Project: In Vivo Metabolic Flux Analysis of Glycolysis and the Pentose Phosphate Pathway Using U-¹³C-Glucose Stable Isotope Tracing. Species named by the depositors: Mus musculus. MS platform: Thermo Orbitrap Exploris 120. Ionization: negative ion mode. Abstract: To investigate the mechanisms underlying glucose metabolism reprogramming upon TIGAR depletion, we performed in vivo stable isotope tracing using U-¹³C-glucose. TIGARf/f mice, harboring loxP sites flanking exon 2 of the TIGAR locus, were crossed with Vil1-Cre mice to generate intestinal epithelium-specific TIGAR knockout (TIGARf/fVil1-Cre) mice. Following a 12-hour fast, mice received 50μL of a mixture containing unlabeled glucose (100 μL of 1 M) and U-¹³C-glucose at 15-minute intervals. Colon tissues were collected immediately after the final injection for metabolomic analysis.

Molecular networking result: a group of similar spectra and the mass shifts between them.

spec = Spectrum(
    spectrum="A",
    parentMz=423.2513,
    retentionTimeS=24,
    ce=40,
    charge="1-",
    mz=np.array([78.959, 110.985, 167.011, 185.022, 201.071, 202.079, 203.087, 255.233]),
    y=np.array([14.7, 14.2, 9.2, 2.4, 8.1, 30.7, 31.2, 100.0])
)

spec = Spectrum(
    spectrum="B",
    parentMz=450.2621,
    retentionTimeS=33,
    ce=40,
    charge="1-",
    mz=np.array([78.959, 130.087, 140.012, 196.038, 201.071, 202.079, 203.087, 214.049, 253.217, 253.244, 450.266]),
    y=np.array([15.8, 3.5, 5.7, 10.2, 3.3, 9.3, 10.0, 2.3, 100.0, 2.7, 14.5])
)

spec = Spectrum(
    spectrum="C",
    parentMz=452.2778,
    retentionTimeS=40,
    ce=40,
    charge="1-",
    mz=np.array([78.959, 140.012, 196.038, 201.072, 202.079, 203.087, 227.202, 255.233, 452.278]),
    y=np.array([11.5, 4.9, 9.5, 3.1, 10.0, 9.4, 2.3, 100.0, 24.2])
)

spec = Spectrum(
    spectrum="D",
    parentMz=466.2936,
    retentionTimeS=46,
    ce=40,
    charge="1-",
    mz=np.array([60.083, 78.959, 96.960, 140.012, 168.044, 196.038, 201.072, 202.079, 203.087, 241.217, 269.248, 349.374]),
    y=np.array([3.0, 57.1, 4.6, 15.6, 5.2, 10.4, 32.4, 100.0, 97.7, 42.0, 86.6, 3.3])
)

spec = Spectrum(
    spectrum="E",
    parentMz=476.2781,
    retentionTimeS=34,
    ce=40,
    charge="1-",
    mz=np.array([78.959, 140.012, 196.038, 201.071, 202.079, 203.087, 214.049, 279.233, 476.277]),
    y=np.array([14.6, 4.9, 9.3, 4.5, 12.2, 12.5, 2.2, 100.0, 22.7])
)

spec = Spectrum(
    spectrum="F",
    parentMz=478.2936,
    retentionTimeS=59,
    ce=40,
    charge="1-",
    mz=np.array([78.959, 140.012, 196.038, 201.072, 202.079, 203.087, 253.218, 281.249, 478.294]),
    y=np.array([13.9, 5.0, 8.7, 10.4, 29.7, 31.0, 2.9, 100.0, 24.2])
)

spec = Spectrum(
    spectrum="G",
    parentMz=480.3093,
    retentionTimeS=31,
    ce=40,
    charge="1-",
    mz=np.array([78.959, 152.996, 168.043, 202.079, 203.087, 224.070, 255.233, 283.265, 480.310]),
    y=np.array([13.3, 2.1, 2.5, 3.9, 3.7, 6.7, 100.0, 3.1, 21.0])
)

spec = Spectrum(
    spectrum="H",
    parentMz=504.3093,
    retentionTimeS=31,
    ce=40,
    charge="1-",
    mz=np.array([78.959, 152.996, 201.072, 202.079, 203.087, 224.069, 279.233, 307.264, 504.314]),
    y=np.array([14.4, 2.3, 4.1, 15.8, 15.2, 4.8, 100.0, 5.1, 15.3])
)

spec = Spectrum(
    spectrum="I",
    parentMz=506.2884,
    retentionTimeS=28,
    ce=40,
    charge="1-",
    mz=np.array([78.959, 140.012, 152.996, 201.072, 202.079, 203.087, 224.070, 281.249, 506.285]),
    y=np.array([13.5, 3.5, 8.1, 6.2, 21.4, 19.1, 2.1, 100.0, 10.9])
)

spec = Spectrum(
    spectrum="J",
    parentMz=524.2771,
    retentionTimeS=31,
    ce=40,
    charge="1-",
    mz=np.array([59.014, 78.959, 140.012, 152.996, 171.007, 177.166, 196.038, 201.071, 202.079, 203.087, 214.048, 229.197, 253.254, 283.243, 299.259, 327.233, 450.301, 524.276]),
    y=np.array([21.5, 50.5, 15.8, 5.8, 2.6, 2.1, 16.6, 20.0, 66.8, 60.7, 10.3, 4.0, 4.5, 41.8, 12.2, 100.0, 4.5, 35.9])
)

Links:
E - C: 24.000 (+C2)
G - C: 28.032 (+C2H4)
C - B: 2.016 (+H2)
F - C: 26.016 (+C2H2)
C - A: 29.027 (+CH3N)
H - E: 28.031 (+C2H4)
J - E: 47.999 (+C4)
I - F: 27.995 (+CO)
F - D: 12.000 (+C)

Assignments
C: Assigned ions: 255.233 C16H31O2-, 78.959 O3P-. Fragments are those of a lysophosphatidylethanolamine. Mass fits LPE 16:0, C21H44NO7P, as [M-H]-. Branching and the place of the chain on the backbone are not determined.
E: LPE 18:2, C23H44NO7P, [M-H]-; lysophosphatidylethanolamine by its class-specific fragments. The chain is known only by its carbons and double bonds.
G: Assigned ions: 255.233 C16H31O2-, 78.959 O3P-. Composition C23H47NO7P-; not identified further. Class: Glycerophospholipids. Confidence 1.00.
B: Assigned ions: 253.217 C16H29O2-, 196.038 C5H11NO5P-, 140.012 C2H7NO4P-, 78.959 O3P-. LPE 16:1, C21H42NO7P, [M-H]-; lysophosphatidylethanolamine by its class-specific fragments.
F: lysophosphatidylethanolamine; LPE 18:1; C23H46NO7P; [M-H]-.
A: Likely formula C20H41O7P ([M-H]-, ion C20H40O7P-). Class: Glycerophospholipids.
H: Assigned ions: 279.233 C18H31O2-, 78.959 O3P-. Composition C25H47NO7P-; not identified further. Class: Glycerophospholipids. Confidence 1.00.
J: Main product ions: 327.233 C22H31O2-, 283.243 C21H31-, 196.038 C5H11NO5P-, 140.012 C2H7NO4P-, 78.959 O3P-, 59.014 C2H3O2-. Fragments are those of a lysophosphatidylethanolamine. Mass fits LPE 22:6, C27H44NO7P, as [M-H]-.
I: Likely formula C24H46NO8P ([M-H]-, ion C24H45NO8P-). Class: Glycerophospholipids.
D: Level 3: LPE 17:0 | C22H46NO7P | [M-H]-.
